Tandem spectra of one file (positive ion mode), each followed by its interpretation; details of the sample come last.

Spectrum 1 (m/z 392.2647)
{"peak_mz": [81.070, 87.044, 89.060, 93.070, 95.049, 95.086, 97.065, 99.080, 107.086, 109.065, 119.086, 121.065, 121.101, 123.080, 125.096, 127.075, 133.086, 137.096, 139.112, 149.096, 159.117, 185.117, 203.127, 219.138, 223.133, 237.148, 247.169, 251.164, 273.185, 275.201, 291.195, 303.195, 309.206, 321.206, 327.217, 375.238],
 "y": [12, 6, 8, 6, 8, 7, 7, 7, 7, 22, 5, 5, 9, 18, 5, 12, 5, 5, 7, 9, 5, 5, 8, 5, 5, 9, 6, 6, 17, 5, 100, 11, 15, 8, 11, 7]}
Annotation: Ion C19H38NO7+, likely [M+NH4]+ of C19H34O7; structure open. Eluted at 6.6 min.
Peak assignments: 375.238 = C19H35O7+ loss of NH3 | 327.217 = C18H31O5+ loss of CH7NO2 | 321.206 = C19H29O4+ loss of H9NO3 | 309.206 = C18H29O4+ loss of CH9NO3 | 303.195 = C19H27O3+ loss of H11NO4 | 291.195 = C18H27O3+ loss of CH11NO4 | 275.201 = C18H27O2+ loss of CH11NO5 | 273.185 = C18H25O2+ loss of CH13NO5 | 247.169 = C16H23O2+ loss of C3H15NO5 | 203.127 = C10H19O4+ loss of C9H19NO3 | 185.117 = C10H17O3+ | 159.117 = C12H15+ | 149.096 = C10H13O+ | 139.112 = C9H15O+ | 137.096 = C9H13O+ | 133.086 = C6H13O3+ | 127.075 = C7H11O2+ | 125.096 = C8H13O+ | 123.080 = C8H11O+ | 121.101 = C9H13+ | 121.065 = C8H9O+ | 119.086 = C9H11+ | 109.065 = C7H9O+ | 107.086 = C8H11+ | 99.080 = C6H11O+ | 97.065 = C6H9O+ | 95.086 = C7H11+ | 95.049 = C6H7O+ | 93.070 = C7H9+ | 89.060 = C4H9O2+ | 87.044 = C4H7O2+ | 81.070 = C6H9+

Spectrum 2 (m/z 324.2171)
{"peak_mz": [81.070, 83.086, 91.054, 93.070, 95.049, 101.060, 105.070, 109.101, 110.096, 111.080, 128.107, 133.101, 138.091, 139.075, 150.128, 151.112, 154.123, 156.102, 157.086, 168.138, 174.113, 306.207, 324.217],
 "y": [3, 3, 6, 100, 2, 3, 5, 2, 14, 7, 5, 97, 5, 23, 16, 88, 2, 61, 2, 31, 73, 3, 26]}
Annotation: Ion C18H30NO4+, likely [M+H]+ of C18H29NO4; structure open. Eluted at 6.2 min.
Peak assignments: 324.217 = C18H30NO4+ (precursor) | 174.113 = C8H16NO3+ loss of C10H14O | 168.138 = C10H18NO+ loss of C8H12O3 | 156.102 = C8H14NO2+ loss of C10H16O2 | 151.112 = C10H15O+ loss of C8H15NO3 | 150.128 = C10H16N+ loss of C8H14O4 | 139.075 = C8H11O2+ loss of C10H19NO2 | 138.091 = C8H12NO+ loss of C10H18O3 | 133.101 = C10H13+ loss of C8H17NO4 | 128.107 = C7H14NO+ loss of C11H16O3 | 111.080 = C7H11O+ | 110.096 = C7H12N+ | 105.070 = C8H9+ | 93.070 = C7H9+ | 91.054 = C7H7+

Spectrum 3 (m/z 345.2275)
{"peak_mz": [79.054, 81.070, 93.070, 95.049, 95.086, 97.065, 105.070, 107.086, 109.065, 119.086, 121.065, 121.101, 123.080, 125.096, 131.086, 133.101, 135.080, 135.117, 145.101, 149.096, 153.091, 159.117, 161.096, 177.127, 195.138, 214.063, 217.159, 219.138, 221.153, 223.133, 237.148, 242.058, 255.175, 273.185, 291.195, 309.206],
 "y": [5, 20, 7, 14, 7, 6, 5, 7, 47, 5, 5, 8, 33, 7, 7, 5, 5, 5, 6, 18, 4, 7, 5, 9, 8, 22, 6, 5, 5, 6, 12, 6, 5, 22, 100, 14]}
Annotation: Ion C18H33O6+, likely [M+H]+ of C18H32O6; structure open. Eluted at 6.6 min.
Ranked candidates for C18H32O6 [M+H]+: delta14-9-PhytoF, CCC(O)C=CC(O)C1CC(O)C(CCCCCCCC(=O)O)O1 8% | FA 18:2+4O, CCC(O)C1CC(O)C(C=CC(O)CCCCCCCC(=O)O)O1 5% | delta14-10-PhytoF, CCC(O)C=CC1OC(C(O)CCCCCCCC(=O)O)CC1O 4% | something else 83%
Peak assignments: 309.206 = C18H29O4+ loss of 2 H2O | 291.195 = C18H27O3+ loss of 3 H2O | 273.185 = C18H25O2+ loss of H8O4 | 255.175 = C18H23O+ loss of H10O5 | 217.159 = C15H21O+ loss of C3H12O5 | 195.138 = C12H19O2+ loss of C6H14O4 | 177.127 = C12H17O+ loss of C6H16O5 | 161.096 = C11H13O+ loss of C7H20O5 | 159.117 = C12H15+ loss of C6H18O6 | 153.091 = C9H13O2+ loss of C9H20O4 | 149.096 = C10H13O+ loss of C8H20O5 | 145.101 = C11H13+ | 135.117 = C10H15+ | 135.080 = C9H11O+ | 133.101 = C10H13+ | 131.086 = C10H11+ | 125.096 = C8H13O+ | 123.080 = C8H11O+ | 121.101 = C9H13+ | 121.065 = C8H9O+ | 119.086 = C9H11+ | 109.065 = C7H9O+ | 107.086 = C8H11+ | 105.070 = C8H9+ | 97.065 = C6H9O+ | 95.086 = C7H11+ | 95.049 = C6H7O+ | 93.070 = C7H9+ | 81.070 = C6H9+ | 79.054 = C6H7+

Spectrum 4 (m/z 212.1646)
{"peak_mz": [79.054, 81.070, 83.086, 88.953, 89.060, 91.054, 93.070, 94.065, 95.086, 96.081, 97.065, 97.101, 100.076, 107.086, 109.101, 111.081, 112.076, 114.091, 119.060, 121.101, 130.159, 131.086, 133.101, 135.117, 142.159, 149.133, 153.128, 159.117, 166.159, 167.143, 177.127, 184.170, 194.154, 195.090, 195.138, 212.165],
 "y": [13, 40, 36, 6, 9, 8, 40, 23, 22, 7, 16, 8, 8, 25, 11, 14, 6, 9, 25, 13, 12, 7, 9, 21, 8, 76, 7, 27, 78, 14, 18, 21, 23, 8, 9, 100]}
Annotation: Composition C12H22NO2+; not identified further. Eluted at 6.8 min.
Peak assignments: 212.165 = C12H22NO2+ (precursor) | 195.138 = C12H19O2+ loss of NH3 | 194.154 = C12H20NO+ loss of H2O | 184.170 = C11H22NO+ loss of CO | 177.127 = C12H17O+ loss of H2O + NH3 | 167.143 = C11H19O+ loss of CH3NO | 166.159 = C11H20N+ loss of CH2O2 | 159.117 = C12H15+ loss of 2 H2O + NH3 | 153.128 = C10H17O+ loss of C2H5NO | 149.133 = C11H17+ loss of CH5NO2 | 142.159 = C9H20N+ loss of C3H2O2 | 135.117 = C10H15+ loss of C2H7NO2 | 133.101 = C10H13+ loss of C2H9NO2 | 131.086 = C10H11+ loss of C2H11NO2 | 130.159 = C8H20N+ loss of C4H2O2 | 121.101 = C9H13+ loss of C3H9NO2 | 114.091 = C6H12NO+ loss of C6H10O | 112.076 = C6H10NO+ loss of C6H12O | 111.081 = C7H11O+ loss of C5H11NO | 109.101 = C8H13+ loss of C4H9NO2 | 107.086 = C8H11+ loss of C4H11NO2 | 100.076 = C5H10NO+ loss of C7H12O | 97.101 = C7H13+ loss of C5H9NO2 | 97.065 = C6H9O+ loss of C6H13NO | 96.081 = C6H10N+ loss of C6H12O2 | 95.086 = C7H11+ loss of C5H11NO2 | 94.065 = C6H8N+ loss of C6H14O2 | 93.070 = C7H9+ loss of C5H13NO2 | 91.054 = C7H7+ loss of C5H15NO2 | 83.086 = C6H11+ loss of C6H11NO2 | 81.070 = C6H9+ loss of C6H13NO2 | 79.054 = C6H7+ loss of C6H15NO2

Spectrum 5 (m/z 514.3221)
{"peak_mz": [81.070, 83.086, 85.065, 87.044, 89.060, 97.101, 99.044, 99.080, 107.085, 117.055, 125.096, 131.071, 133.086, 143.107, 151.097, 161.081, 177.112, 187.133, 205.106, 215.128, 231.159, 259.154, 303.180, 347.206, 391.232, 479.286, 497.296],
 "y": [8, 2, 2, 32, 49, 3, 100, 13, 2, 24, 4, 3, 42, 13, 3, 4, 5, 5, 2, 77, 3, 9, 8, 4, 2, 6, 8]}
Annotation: Ion C23H48NO11+, likely [M+NH4]+ of C23H44O11; structure open. Eluted at 6.7 min.
Peak assignments: 497.296 = C23H45O11+ loss of NH3 | 479.286 = C23H43O10+ loss of H2O + NH3 | 259.154 = C13H23O5+ | 215.128 = C11H19O4+ | 187.133 = C10H19O3+ | 177.112 = C8H17O4+ | 143.107 = C8H15O2+ | 133.086 = C6H13O3+ | 125.096 = C8H13O+ | 117.055 = C5H9O3+ | 99.080 = C6H11O+ | 99.044 = C5H7O2+ | 89.060 = C4H9O2+ | 87.044 = C4H7O2+ | 81.070 = C6H9+

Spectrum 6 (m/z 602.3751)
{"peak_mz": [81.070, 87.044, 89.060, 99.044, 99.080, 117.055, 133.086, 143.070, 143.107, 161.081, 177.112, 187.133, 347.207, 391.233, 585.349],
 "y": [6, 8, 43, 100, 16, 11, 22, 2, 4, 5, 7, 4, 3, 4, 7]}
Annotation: Ion C27H56NO13+, likely [M+NH4]+ of C27H52O13; structure open. Eluted at 6.7 min.
Peak assignments: 585.349 = C27H53O13+ loss of NH3 | 187.133 = C10H19O3+ | 177.112 = C8H17O4+ | 161.081 = C7H13O4+ | 143.107 = C8H15O2+ | 133.086 = C6H13O3+ | 117.055 = C5H9O3+ | 99.080 = C6H11O+ | 99.044 = C5H7O2+ | 89.060 = C4H9O2+ | 87.044 = C4H7O2+ | 81.070 = C6H9+

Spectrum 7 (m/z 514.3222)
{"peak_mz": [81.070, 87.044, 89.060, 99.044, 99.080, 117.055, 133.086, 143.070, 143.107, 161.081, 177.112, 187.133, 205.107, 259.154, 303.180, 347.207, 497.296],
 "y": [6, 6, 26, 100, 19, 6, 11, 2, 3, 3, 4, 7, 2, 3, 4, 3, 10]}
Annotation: Ion C23H48NO11+, likely [M+NH4]+ of C23H44O11; structure open. Eluted at 6.5 min.
Peak assignments: 497.296 = C23H45O11+ loss of NH3 | 187.133 = C10H19O3+ | 177.112 = C8H17O4+ | 133.086 = C6H13O3+ | 117.055 = C5H9O3+ | 99.080 = C6H11O+ | 99.044 = C5H7O2+ | 89.060 = C4H9O2+ | 87.044 = C4H7O2+ | 81.070 = C6H9+

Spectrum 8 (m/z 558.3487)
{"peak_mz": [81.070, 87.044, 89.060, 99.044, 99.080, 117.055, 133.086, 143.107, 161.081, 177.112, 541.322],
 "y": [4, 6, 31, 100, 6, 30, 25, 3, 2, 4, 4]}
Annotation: Ion C25H52NO12+, likely [M+NH4]+ of C25H48O12; structure open. Eluted at 6.8 min.
Peak assignments: 541.322 = C25H49O12+ loss of NH3 | 133.086 = C6H13O3+ | 117.055 = C5H9O3+ | 99.080 = C6H11O+ | 99.044 = C5H7O2+ | 89.060 = C4H9O2+ | 87.044 = C4H7O2+

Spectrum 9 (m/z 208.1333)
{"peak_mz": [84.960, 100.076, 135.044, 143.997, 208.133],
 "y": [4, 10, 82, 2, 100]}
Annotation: Composition C12H18NO2+; not identified further. Eluted at 6.7 min.
Peak assignments: 208.133 = C12H18NO2+ (precursor) | 135.044 = C8H7O2+ loss of C4H11N | 100.076 = C5H10NO+ loss of C7H8O

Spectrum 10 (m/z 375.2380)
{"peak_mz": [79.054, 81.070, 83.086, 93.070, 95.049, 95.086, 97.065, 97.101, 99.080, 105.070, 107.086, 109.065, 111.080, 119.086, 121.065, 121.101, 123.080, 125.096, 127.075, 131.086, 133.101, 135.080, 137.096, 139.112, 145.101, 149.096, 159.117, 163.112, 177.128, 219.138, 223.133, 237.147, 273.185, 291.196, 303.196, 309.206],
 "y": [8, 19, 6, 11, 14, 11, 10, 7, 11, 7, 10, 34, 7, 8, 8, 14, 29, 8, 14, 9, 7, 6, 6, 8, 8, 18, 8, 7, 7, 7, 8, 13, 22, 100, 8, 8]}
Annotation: Ion C19H35O7+, likely [M+H]+ of C19H34O7; structure open. Eluted at 6.4 min.
Peak assignments: 309.206 = C18H29O4+ loss of CH6O3 | 303.196 = C19H27O3+ loss of H8O4 | 291.196 = C18H27O3+ loss of CH8O4 | 273.185 = C18H25O2+ loss of CH10O5 | 177.128 = C12H17O+ loss of C7H18O6 | 163.112 = C11H15O+ | 159.117 = C12H15+ | 149.096 = C10H13O+ | 145.101 = C11H13+ | 139.112 = C9H15O+ | 137.096 = C9H13O+ | 135.080 = C9H11O+ | 133.101 = C10H13+ | 131.086 = C10H11+ | 127.075 = C7H11O2+ | 125.096 = C8H13O+ | 123.080 = C8H11O+ | 121.101 = C9H13+ | 121.065 = C8H9O+ | 119.086 = C9H11+ | 111.080 = C7H11O+ | 109.065 = C7H9O+ | 107.086 = C8H11+ | 105.070 = C8H9+ | 99.080 = C6H11O+ | 97.101 = C7H13+ | 97.065 = C6H9O+ | 95.086 = C7H11+ | 95.049 = C6H7O+ | 93.070 = C7H9+ | 83.086 = C6H11+ | 81.070 = C6H9+ | 79.054 = C6H7+

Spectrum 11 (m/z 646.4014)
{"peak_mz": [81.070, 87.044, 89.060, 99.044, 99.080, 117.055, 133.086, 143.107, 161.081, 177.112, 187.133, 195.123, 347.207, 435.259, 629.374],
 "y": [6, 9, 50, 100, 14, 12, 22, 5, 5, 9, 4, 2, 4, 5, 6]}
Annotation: Ion C29H60NO14+, likely [M+NH4]+ of C29H56O14; structure open. Eluted at 6.7 min.
Ranked candidates for C29H56O14 [M+NH4]+: C#CCOCCOCCOCCOCCOCCOCCOCCOCCOCCOCCOCCOCCOCCO 21% | something else 79%
Peak assignments: 629.374 = C29H57O14+ loss of NH3 | 177.112 = C8H17O4+ | 161.081 = C7H13O4+ | 143.107 = C8H15O2+ | 133.086 = C6H13O3+ | 117.055 = C5H9O3+ | 99.080 = C6H11O+ | 99.044 = C5H7O2+ | 89.060 = C4H9O2+ | 87.044 = C4H7O2+ | 81.070 = C6H9+

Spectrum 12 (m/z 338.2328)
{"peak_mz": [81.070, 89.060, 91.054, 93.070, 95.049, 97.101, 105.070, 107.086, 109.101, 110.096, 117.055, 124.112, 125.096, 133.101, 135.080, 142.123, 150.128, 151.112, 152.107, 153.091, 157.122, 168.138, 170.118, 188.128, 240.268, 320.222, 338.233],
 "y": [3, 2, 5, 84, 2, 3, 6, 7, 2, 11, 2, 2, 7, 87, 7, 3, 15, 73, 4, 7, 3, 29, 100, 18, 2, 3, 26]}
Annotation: Composition C19H32NO4+; not identified further. Eluted at 6.9 min.
Peak assignments: 338.233 = C19H32NO4+ (precursor) | 188.128 = C9H18NO3+ loss of C10H14O | 170.118 = C9H16NO2+ loss of C10H16O2 | 168.138 = C10H18NO+ loss of C9H14O3 | 153.091 = C9H13O2+ loss of C10H19NO2 | 152.107 = C9H14NO+ loss of C10H18O3 | 151.112 = C10H15O+ loss of C9H17NO3 | 150.128 = C10H16N+ loss of C9H16O4 | 135.080 = C9H11O+ | 133.101 = C10H13+ | 125.096 = C8H13O+ | 110.096 = C7H12N+ | 107.086 = C8H11+ | 105.070 = C8H9+ | 93.070 = C7H9+ | 91.054 = C7H7+

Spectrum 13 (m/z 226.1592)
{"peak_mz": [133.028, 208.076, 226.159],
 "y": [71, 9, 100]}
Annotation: No confident match or formula. Eluted at 6.4 min.

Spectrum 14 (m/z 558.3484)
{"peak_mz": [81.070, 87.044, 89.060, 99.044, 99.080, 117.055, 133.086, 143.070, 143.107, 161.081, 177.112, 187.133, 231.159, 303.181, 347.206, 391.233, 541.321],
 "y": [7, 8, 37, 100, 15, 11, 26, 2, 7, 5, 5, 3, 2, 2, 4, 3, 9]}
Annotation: Ion C25H52NO12+, likely [M+NH4]+ of C25H48O12; structure open. Eluted at 6.5 min.
Peak assignments: 541.321 = C25H49O12+ loss of NH3 | 177.112 = C8H17O4+ | 161.081 = C7H13O4+ | 143.107 = C8H15O2+ | 133.086 = C6H13O3+ | 117.055 = C5H9O3+ | 99.080 = C6H11O+ | 99.044 = C5H7O2+ | 89.060 = C4H9O2+ | 87.044 = C4H7O2+ | 81.070 = C6H9+

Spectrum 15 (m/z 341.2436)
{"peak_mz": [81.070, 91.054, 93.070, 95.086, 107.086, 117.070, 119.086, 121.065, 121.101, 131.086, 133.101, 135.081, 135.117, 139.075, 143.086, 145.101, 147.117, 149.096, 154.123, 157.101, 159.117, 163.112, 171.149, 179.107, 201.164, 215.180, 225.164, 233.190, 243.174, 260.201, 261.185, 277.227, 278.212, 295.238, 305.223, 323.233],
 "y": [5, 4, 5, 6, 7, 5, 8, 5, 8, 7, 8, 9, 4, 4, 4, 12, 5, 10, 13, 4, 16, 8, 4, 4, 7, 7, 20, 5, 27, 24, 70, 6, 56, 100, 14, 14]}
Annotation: Composition C18H33N2O4+; not identified further. Eluted at 6.5 min.
Peak assignments: 323.233 = C18H31N2O3+ loss of H2O | 305.223 = C18H29N2O2+ loss of 2 H2O | 295.238 = C17H31N2O2+ loss of CH2O2 | 278.212 = C17H28NO2+ loss of CH5NO2 | 277.227 = C17H29N2O+ loss of CH2O2 + H2O | 261.185 = C17H25O2+ loss of CH8N2O2 | 260.201 = C17H26NO+ loss of CH7NO3 | 243.174 = C17H23O+ loss of CH10N2O3 | 233.190 = C16H25O+ loss of C2H8N2O3 | 225.164 = C17H21+ loss of CH12N2O4 | 215.180 = C16H23+ loss of C2H10N2O4 | 201.164 = C15H21+ loss of C3H12N2O4 | 179.107 = C11H15O2+ loss of C7H18N2O2 | 171.149 = C9H19N2O+ loss of C9H14O3 | 163.112 = C11H15O+ loss of C7H18N2O3 | 159.117 = C12H15+ loss of C6H18N2O4 | 157.101 = C12H13+ loss of C6H20N2O4 | 154.123 = C9H16NO+ loss of C9H17NO3 | 149.096 = C10H13O+ loss of C8H20N2O3 | 147.117 = C11H15+ loss of C7H18N2O4 | 145.101 = C11H13+ loss of C7H20N2O4 | 143.086 = C11H11+ loss of C7H22N2O4 | 139.075 = C8H11O2+ | 135.117 = C10H15+ | 135.081 = C9H11O+ | 133.101 = C10H13+ | 131.086 = C10H11+ | 121.101 = C9H13+ | 121.065 = C8H9O+ | 119.086 = C9H11+ | 117.070 = C9H9+ | 107.086 = C8H11+ | 95.086 = C7H11+ | 93.070 = C7H9+ | 91.054 = C7H7+ | 81.070 = C6H9+

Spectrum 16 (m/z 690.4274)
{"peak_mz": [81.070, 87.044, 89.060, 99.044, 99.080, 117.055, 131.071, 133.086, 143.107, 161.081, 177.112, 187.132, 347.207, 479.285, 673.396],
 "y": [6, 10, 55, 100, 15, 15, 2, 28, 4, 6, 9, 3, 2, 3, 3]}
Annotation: Ion C31H64NO15+, likely [M+NH4]+ of C31H60O15; structure open. Eluted at 6.8 min.
Ranked candidates for C31H60O15 [M+NH4]+: C#CCOCCOCCOCCOCCOCCOCCOCCOCCOCCOCCOCCOCCOCCOCCO 19% | C=CC(=O)OCCOCCOCCOCCOCCOCCOCCOCCOCCOCCOCCOCCOCCOCC 6% | something else 75%
Peak assignments: 177.112 = C8H17O4+ | 161.081 = C7H13O4+ | 133.086 = C6H13O3+ | 117.055 = C5H9O3+ | 99.080 = C6H11O+ | 99.044 = C5H7O2+ | 89.060 = C4H9O2+ | 87.044 = C4H7O2+ | 81.070 = C6H9+

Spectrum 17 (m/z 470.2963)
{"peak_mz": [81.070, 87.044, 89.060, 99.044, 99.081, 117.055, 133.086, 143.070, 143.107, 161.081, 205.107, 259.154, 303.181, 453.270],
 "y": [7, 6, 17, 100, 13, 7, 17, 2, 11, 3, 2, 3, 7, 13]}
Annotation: Ion C21H44NO10+, likely [M+NH4]+ of C21H40O10; structure open. Eluted at 6.3 min.
Peak assignments: 453.270 = C21H41O10+ loss of NH3 | 143.107 = C8H15O2+ | 133.086 = C6H13O3+ | 117.055 = C5H9O3+ | 99.081 = C6H11O+ | 99.044 = C5H7O2+ | 89.060 = C4H9O2+ | 87.044 = C4H7O2+ | 81.070 = C6H9+

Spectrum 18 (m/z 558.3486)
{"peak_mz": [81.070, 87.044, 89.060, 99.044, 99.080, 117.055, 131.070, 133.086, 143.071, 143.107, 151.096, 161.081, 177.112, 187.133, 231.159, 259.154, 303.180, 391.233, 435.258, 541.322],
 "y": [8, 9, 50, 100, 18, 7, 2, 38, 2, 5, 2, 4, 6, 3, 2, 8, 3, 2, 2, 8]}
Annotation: Ion C25H52NO12+, likely [M+NH4]+ of C25H48O12; structure open. Eluted at 6.6 min.
Peak assignments: 541.322 = C25H49O12+ loss of NH3 | 259.154 = C13H23O5+ | 177.112 = C8H17O4+ | 143.107 = C8H15O2+ | 133.086 = C6H13O3+ | 117.055 = C5H9O3+ | 99.080 = C6H11O+ | 99.044 = C5H7O2+ | 89.060 = C4H9O2+ | 87.044 = C4H7O2+ | 81.070 = C6H9+

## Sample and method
Source given for the study: environmental samples
MS platform: Q Exactive
Study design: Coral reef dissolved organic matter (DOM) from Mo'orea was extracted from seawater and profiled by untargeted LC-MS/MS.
Material: seawater DOM (PPL extract)
Method: Q Exactive LC-MS/MS, PPL extract
Setting: coral reef, Mo'orea
Study: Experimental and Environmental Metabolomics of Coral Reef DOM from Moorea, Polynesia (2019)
